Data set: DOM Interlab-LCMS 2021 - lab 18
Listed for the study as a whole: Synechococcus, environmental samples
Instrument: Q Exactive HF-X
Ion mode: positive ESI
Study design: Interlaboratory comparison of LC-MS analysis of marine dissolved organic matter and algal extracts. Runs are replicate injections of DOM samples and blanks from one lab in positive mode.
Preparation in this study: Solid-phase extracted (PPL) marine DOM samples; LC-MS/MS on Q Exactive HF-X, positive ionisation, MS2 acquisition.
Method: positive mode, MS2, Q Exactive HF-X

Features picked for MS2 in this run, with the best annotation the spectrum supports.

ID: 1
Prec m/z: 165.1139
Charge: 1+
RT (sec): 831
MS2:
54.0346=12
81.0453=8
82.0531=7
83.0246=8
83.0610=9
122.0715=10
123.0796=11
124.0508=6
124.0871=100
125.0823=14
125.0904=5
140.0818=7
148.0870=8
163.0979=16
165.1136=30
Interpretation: Assigned ions: 125.0823 C5H9N4+, 124.0871 C6H10N3+, 54.0346 C3H4N+. Ion formula C8H13N4+; adduct and structure open.

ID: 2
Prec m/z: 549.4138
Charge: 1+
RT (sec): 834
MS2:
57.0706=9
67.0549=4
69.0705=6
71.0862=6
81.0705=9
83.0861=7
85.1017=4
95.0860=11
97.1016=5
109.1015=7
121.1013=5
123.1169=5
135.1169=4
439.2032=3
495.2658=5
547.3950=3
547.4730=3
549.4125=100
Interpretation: C31H58NaO6+; most likely C31H58O6 as [M+Na]+. No structure assigned. This ion alone may not settle the call.

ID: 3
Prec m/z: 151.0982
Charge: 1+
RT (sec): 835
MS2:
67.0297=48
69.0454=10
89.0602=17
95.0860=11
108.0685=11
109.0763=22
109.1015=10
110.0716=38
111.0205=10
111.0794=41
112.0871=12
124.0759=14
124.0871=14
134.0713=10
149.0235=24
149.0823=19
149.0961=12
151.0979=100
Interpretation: Main product ions: 124.0871 C6H10N3+, 110.0716 C5H8N3+, 109.0763 C6H9N2+, 67.0297 C3H3N2+. Ion formula C7H11N4+; adduct and structure open.
